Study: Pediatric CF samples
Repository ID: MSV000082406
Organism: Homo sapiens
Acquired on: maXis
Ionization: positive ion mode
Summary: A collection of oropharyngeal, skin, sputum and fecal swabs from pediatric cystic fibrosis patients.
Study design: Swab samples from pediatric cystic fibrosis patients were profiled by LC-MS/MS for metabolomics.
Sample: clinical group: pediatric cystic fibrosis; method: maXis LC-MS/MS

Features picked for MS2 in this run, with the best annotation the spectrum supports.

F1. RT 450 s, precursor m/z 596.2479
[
1) 193.086 -- 10 (C11H13O3+)
2) 164.079 -- 12
3) 163.075 -- 88 (C10H11O2+)
4) 150.063 -- 9
5) 149.059 -- 100 (C9H9O2+)
6) 105.033 -- 24 (C7H5O+)
]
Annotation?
Likely formula C32H34O10 ([M+NH4]+, ion C32H38NO10+). Estimated probability 0.90.

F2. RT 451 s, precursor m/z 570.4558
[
1) 570.456 -- 12 (C29H64NO9+ (precursor))
2) 554.426 -- 10 (C28H60NO9+ (CH4 lost))
3) 553.430 -- 31 (C29H61O9+ (NH3 lost))
4) 371.225 -- 24 (C16H35O9+ (C13H29N lost))
5) 315.289 -- 12
6) 283.171 -- 11
7) 271.262 -- 8 (C17H35O2+)
8) 221.135 -- 16
9) 195.124 -- 9
10) 183.209 -- 11
11) 177.112 -- 72 (C8H17O4+)
12) 134.089 -- 16
13) 133.085 -- 100 (C6H13O3+)
14) 117.091 -- 8 (C6H13O2+)
15) 113.131 -- 10
16) 97.100 -- 7
17) 89.060 -- 34 (C4H9O2+)
18) 85.100 -- 11 (C6H13+)
]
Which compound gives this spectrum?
Likely formula C29H60O9 ([M+NH4]+, ion C29H64NO9+). Likely class: Organooxygen compounds. Estimated probability 0.96.
Ranked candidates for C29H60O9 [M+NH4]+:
CCCCCCCCCCCCCOCCOCCOCCOCCOCCOCCOCCOCCO: 0.28
CC(C)CCCCCCCCCCOCCOCCOCCOCCOCCOCCOCCOCCO: 0.10
other: 0.62

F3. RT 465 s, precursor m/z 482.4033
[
1) 466.381 -- 4
2) 465.375 -- 15 (C25H53O7+ (NH3 lost))
3) 284.181 -- 7
4) 283.174 -- 30 (C12H27O7+ (C13H29N lost))
5) 239.149 -- 10 (C10H23O6+)
6) 221.135 -- 5
7) 219.007 -- 6
8) 195.121 -- 13
9) 177.112 -- 31
10) 151.093 -- 6
11) 136.998 -- 6
12) 134.090 -- 10
13) 133.086 -- 100
14) 125.129 -- 5
15) 117.095 -- 6
16) 111.117 -- 6 (C8H15+)
17) 90.063 -- 6
18) 89.060 -- 43
]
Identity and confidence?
Likely formula C25H52O7 ([M+NH4]+, ion C25H56NO7+). Likely class: Organooxygen compounds. Estimated probability 0.91.
Ranked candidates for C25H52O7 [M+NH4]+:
CCCCCCCCCCCCCOCCOCCOCCOCCOCCOCCO: 0.50
other: 0.50

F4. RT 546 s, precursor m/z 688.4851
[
1) 686.476 -- 44
2) 686.411 -- 28
3) 685.458 -- 100
4) 572.385 -- 43 (C34H55NO4P+ (C3H16O4 lost))
5) 571.400 -- 71 (C31H58NO6P+•)
6) 550.508 -- 47
7) 549.497 -- 35
8) 547.469 -- 41 (C35H63O4+ (C2H8NO4P lost))
9) 360.755 -- 28
10) 353.057 -- 28
11) 351.068 -- 49
12) 337.102 -- 67 (C13H22O8P+)
13) 328.230 -- 29
14) 317.208 -- 36
15) 233.187 -- 60
16) 117.089 -- 46
17) 115.081 -- 29
18) 99.079 -- 29
]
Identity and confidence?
Level 3: PE 32:2 | C37H70NO8P | [M+H]+. Only the total of carbons and double bonds is known.
